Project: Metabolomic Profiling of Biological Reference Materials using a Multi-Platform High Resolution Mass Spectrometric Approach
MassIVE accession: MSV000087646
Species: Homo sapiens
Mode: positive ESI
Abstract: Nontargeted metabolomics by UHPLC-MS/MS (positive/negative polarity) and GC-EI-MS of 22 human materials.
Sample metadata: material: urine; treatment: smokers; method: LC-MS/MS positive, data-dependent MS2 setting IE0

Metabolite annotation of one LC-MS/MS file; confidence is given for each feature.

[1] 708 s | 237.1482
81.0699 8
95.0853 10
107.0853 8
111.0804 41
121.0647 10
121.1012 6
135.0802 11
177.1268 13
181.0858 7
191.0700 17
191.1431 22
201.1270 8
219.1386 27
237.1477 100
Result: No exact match. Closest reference: 5-(6-Methyl-6-hydroxyheptyl)furan-2(5H)-one, CC(C)(O)CCCCCC1C=CC(=O)O1 ([M+H-H2O]+ 195.1380), shifted by +42.0106 (+C2H2O). 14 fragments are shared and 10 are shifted. Ion formula C14H21O3+. The formula is firmer than the structure.
Peak assignments: 81.0699 C6H9+; 95.0853 C7H11+; 107.0853 C8H11+; 111.0804 C7H11O+; 121.0647 C8H9O+; 121.1012 C9H13+; 135.0802 C9H11O+; 177.1268 C12H17O+ loss of C2H4O2; 181.0858 C10H13O3+ loss of C4H8; 191.1431 C13H19O+ loss of CH2O2; 201.1270 C14H17O+ loss of 2 H2O; 219.1386 C14H19O2+ loss of H2O; 237.1477 C14H21O3+ (precursor)

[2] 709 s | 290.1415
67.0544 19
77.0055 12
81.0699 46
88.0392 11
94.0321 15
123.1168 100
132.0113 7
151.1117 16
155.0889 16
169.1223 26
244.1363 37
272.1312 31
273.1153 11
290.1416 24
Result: Likely formula C13H23NO4S ([M+H]+, ion C13H24NO4S+). Likely class: Carboxylic acids and derivatives. Confidence 0.81.
Peak assignments: 67.0544 C5H7+; 77.0055 C2H5OS+; 81.0699 C6H9+; 88.0392 C3H6NO2+; 94.0321 C2H8NOS+; 123.1168 C9H15+; 132.0113 C4H6NO2S+; 151.1117 C10H15O+; 155.0889 C9H15S+; 169.1223 C10H17O2+; 244.1363 C12H22NO2S+ loss of CH2O2; 272.1312 C13H22NO3S+ loss of H2O; 273.1153 C13H21O4S+ loss of NH3; 290.1416 C13H24NO4S+ (precursor)

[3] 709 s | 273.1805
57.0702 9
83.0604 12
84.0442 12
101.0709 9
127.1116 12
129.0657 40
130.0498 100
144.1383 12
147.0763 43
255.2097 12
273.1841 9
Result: Level 2: C13H24N2O4 | [M+H]+ | CCCCCCCC(=O)NC(CCC(N)=O)C(=O)O.
Peak assignments: 57.0702 C4H9+ from *CCCC; 83.0604 C4H7N2+; 84.0442 C4H6NO+; 101.0709 C4H9N2O+; 127.1116 C8H15O+ from *C(=O)CCCCCCC; 129.0657 C5H9N2O2+; 130.0498 C5H8NO3+ from *C(CCC(N)=O)C(=O)O; 144.1383 C8H18NO+ from *NC(=O)CCCCCCC; 147.0763 C5H11N2O3+ from *NC(CCC(N)=O)C(=O)O

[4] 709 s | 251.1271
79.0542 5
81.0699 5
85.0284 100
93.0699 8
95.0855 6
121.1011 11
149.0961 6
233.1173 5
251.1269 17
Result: Tentative composition C14H19O4+. Another ion of the same compound would help confirm this. Confidence 0.56.
Peak assignments: 79.0542 C6H7+; 81.0699 C6H9+; 85.0284 C4H5O2+; 93.0699 C7H9+; 95.0855 C7H11+; 121.1011 C9H13+; 149.0961 C10H13O+; 233.1173 C14H17O3+ loss of H2O; 251.1269 C14H19O4+ (precursor)

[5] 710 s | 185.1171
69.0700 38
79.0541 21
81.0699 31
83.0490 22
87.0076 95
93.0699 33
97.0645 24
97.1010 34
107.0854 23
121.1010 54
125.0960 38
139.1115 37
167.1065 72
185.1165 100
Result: Likely formula C10H16O3 ([M+H]+, ion C10H17O3+). Confidence 0.84.
Peak assignments: 69.0700 C5H9+; 79.0541 C6H7+; 81.0699 C6H9+; 83.0490 C5H7O+; 87.0076 C3H3O3+ loss of C7H14; 93.0699 C7H9+ loss of C3H8O3; 97.0645 C6H9O+ loss of C4H8O2; 97.1010 C7H13+ loss of C3H4O3; 107.0854 C8H11+ loss of C2H6O3; 121.1010 C9H13+ loss of CH2O2 + H2O; 125.0960 C8H13O+ loss of C2H4O2; 139.1115 C9H15O+ loss of CH2O2; 167.1065 C10H15O2+ loss of H2O; 185.1165 C10H17O3+ (precursor)
Chance of each structure for C10H16O3 [M+H]+: 0.12 CCCCCC1CC(O)=CC(=O)O1 (in silico); 0.05 2-hexyl-3-hydroxy-2H-furan-5-one, CCCCCCC1OC(=O)C=C1O; 0.03 3-hydroxy-2-pentyl-2,3-dihydropyran-6-one, CCCCCC1OC(=O)C=CC1O; 0.80 something else

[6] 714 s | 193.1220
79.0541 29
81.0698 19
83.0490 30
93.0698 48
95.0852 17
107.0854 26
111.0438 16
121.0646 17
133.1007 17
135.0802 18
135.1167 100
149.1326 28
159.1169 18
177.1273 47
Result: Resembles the [M+H-H2O]+ spectrum of Dihydrojasmonic Acid (CCCCCC1C(=O)CCC1CC(=O)O, m/z 195.1380); the precursor differs by -H2. (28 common, 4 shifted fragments) That gives C12H17O2+. Treat the relationship as a lead only.
Peak assignments: 79.0541 C6H7+; 81.0698 C6H9+; 83.0490 C5H7O+; 93.0698 C7H9+; 95.0852 C7H11+ loss of C5H6O2; 107.0854 C8H11+ loss of C4H6O2; 121.0646 C8H9O+ loss of C4H8O; 133.1007 C10H13+ loss of C2H4O2; 135.0802 C9H11O+ loss of C3H6O; 135.1167 C10H15+ loss of C2H2O2; 149.1326 C11H17+ loss of CO2

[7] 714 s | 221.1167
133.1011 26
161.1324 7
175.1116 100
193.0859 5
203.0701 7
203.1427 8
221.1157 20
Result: Likely formula C13H16O3 ([M+H]+, ion C13H17O3+). Confidence 0.88.
Peak assignments: 133.1011 C10H13+ loss of C3H4O3; 175.1116 C12H15O+ loss of CH2O2; 193.0859 C11H13O3+ loss of C2H4; 221.1157 C13H17O3+ (precursor)

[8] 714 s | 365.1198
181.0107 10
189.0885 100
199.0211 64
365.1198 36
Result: Likely formula C16H22O8 ([M+Na]+, ion C16H22NaO8+). Confidence 0.99.
Peak assignments: 181.0107 C6H6NaO5+; 189.0885 C10H14NaO2+; 199.0211 C6H8NaO6+; 365.1198 C16H22NaO8+ (precursor)

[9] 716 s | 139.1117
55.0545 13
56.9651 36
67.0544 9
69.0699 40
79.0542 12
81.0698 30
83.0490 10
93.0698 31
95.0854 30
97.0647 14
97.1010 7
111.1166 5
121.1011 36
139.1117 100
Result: The ion is C9H15O+. Confidence 1.00.
Peak assignments: 55.0545 C4H7+ loss of C5H8O; 67.0544 C5H7+ loss of C4H8O; 69.0699 C5H9+ loss of C4H6O; 79.0542 C6H7+ loss of C3H8O; 81.0698 C6H9+ loss of C3H6O; 83.0490 C5H7O+ loss of C4H8; 93.0698 C7H9+ loss of C2H6O; 95.0854 C7H11+ loss of C2H4O; 97.0647 C6H9O+ loss of C3H6; 97.1010 C7H13+ loss of C2H2O; 111.1166 C8H15+ loss of CO; 121.1011 C9H13+ loss of H2O; 139.1117 C9H15O+ (precursor)

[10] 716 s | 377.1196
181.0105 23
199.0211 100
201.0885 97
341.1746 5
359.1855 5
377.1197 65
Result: The ion is C17H22NaO8+. Likely class: Organooxygen compounds. Confidence 0.98.
Peak assignments: 181.0105 C6H6NaO5+; 199.0211 C6H8NaO6+; 201.0885 C11H14NaO2+; 377.1197 C17H22NaO8+ (precursor)

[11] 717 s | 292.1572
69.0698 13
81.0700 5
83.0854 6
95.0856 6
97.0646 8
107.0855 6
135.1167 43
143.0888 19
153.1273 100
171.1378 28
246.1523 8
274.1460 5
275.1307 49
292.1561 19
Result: The ion is C13H26NO4S+. Likely class: Carboxylic acids and derivatives. Confidence 0.99.
Peak assignments: 69.0698 C5H9+; 81.0700 C6H9+; 83.0854 C6H11+; 95.0856 C7H11+; 97.0646 C6H9O+; 107.0855 C8H11+; 135.1167 C10H15+; 143.0888 C8H15S+; 153.1273 C10H17O+; 171.1378 C10H19O2+; 246.1523 C12H24NO2S+ loss of CH2O2; 275.1307 C13H23O4S+ loss of NH3; 292.1561 C13H26NO4S+ (precursor)

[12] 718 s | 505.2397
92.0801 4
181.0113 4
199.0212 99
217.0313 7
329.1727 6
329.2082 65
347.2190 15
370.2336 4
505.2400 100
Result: Likely formula C25H38O9 ([M+Na]+, ion C25H38NaO9+). Confidence 0.93.
Peak assignments: 181.0113 C6H6NaO5+; 199.0212 C6H8NaO6+; 217.0313 C6H10NaO7+; 329.1727 C18H26NaO4+; 329.2082 C19H30NaO3+; 347.2190 C19H32NaO4+; 505.2400 C25H38NaO9+ (precursor)
Chance of each structure for C25H38O9 [M+Na]+: 0.16 11-beta-hydroxyandrosterone-3-glucuronide, CC12CC(O)C3C(CCC4CC(OC5OC(C(=O)O)C(O)C(O)C5O)CCC43C)C1CCC2=O; 0.84 something else

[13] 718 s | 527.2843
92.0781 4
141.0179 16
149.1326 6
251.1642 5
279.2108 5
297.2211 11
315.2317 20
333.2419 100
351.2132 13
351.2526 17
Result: Likely formula C27H42O10 ([M+H]+, ion C27H43O10+). Likely class: Steroids and steroid derivatives. Confidence 0.93.
Peak assignments: 141.0179 C6H5O4+; 149.1326 C11H17+; 251.1642 C15H23O3+; 279.2108 C21H27+; 297.2211 C21H29O+; 315.2317 C21H31O2+; 333.2419 C21H33O3+; 351.2526 C21H35O4+
Chance of each structure for C27H42O10 [M+H]+: 0.15 CC12CC(=O)C3C(CCC4CC(OC5OC(C(=O)O)C(O)C(O)C5O)CCC43C)C1CCC2C(O)CO; 0.07 CC12CCC(OC3OC(C(=O)O)C(O)C(O)C3O)CC1CCC1C2CCC2(C)C1CCC2(O)C(=O)CO; 0.78 something else

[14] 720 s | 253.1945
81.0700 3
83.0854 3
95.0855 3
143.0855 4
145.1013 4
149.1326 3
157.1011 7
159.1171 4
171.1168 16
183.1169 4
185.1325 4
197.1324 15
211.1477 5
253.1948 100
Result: The ion is C19H25+. Confidence 1.00.
Peak assignments: 81.0700 C6H9+; 83.0854 C6H11+; 95.0855 C7H11+; 143.0855 C11H11+; 145.1013 C11H13+; 149.1326 C11H17+; 157.1011 C12H13+ loss of C7H12; 159.1171 C12H15+ loss of C7H10; 171.1168 C13H15+ loss of C6H10; 183.1169 C14H15+ loss of C5H10; 185.1325 C14H17+ loss of C5H8; 197.1324 C15H17+ loss of C4H8; 211.1477 C16H19+ loss of C3H6; 253.1948 C19H25+ (precursor)

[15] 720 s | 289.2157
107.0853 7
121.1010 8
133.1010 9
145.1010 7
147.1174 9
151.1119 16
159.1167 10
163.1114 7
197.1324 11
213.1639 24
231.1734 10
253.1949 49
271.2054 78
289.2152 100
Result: Likely formula C19H28O2 ([M+H]+, ion C19H29O2+). Confidence 0.94.
Peak assignments: 107.0853 C8H11+; 121.1010 C9H13+; 133.1010 C10H13+; 145.1010 C11H13+; 147.1174 C11H15+; 151.1119 C10H15O+; 159.1167 C12H15+; 163.1114 C11H15O+; 213.1639 C16H21+ loss of C3H8O2; 231.1734 C16H23O+ loss of C3H6O; 253.1949 C19H25+ loss of 2 H2O; 271.2054 C19H27O+ loss of H2O; 289.2152 C19H29O2+ (precursor)
Chance of each structure for C19H28O2 [M+H]+: 0.13 Dehydroepiandrosterone, CC12CCC3C(CC=C4CC(O)CCC43C)C1CCC2=O; 0.87 something else

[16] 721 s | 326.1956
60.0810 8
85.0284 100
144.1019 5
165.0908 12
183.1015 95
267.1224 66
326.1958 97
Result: [M+H]+ of CAR 10:3;O, C17H27NO5 (rule-based lipid annotation).
Peak assignments: 60.0810 C3H10N+; 85.0284 C4H5O2+; 144.1019 C7H14NO2+; 165.0908 C10H13O2+; 183.1015 C10H15O3+; 267.1224 C14H19O5+ loss of C3H9N; 326.1958 C17H28NO5+ (precursor)

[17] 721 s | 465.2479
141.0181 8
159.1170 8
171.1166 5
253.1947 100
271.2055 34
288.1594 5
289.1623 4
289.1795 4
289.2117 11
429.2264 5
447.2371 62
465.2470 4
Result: Tentative composition C25H37O8+. Confidence 0.58.
Peak assignments: 141.0181 C6H5O4+; 159.1170 C12H15+; 171.1166 C13H15+; 253.1947 C19H25+; 271.2055 C19H27O+; 289.1795 C18H25O3+; 429.2264 C25H33O6+ loss of 2 H2O; 447.2371 C25H35O7+ loss of H2O; 465.2470 C25H37O8+ (precursor)

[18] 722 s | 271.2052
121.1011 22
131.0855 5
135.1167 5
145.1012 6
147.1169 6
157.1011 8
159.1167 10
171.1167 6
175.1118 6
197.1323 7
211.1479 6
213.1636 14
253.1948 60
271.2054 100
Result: The ion is C19H27O+. Likely class: Steroids and steroid derivatives. Confidence 1.00.
Peak assignments: 121.1011 C9H13+; 131.0855 C10H11+; 135.1167 C10H15+; 145.1012 C11H13+; 147.1169 C11H15+; 157.1011 C12H13+; 159.1167 C12H15+; 171.1167 C13H15+; 175.1118 C12H15O+ loss of C7H12; 197.1323 C15H17+ loss of C4H10O; 211.1479 C16H19+ loss of C3H8O; 213.1636 C16H21+ loss of C3H6O; 253.1948 C19H25+ loss of H2O; 271.2054 C19H27O+ (precursor)

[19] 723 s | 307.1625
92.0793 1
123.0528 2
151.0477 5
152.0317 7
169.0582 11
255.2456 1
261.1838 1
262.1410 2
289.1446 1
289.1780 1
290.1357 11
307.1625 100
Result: Likely formula C14H24N2O4 ([M+Na]+, ion C14H24N2NaO4+). Likely class: Carboxylic acids and derivatives. Confidence 0.96.
Peak assignments: 123.0528 C4H8N2NaO+; 151.0477 C5H8N2NaO2+; 152.0317 C5H7NNaO3+; 169.0582 C5H10N2NaO3+; 262.1410 C13H21NNaO3+ loss of CH3NO; 290.1357 C14H21NNaO4+ loss of NH3; 307.1625 C14H24N2NaO4+ (precursor)

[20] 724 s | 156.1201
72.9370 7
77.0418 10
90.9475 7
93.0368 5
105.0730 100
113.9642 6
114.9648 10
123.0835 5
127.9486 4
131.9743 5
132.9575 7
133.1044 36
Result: Not annotated.
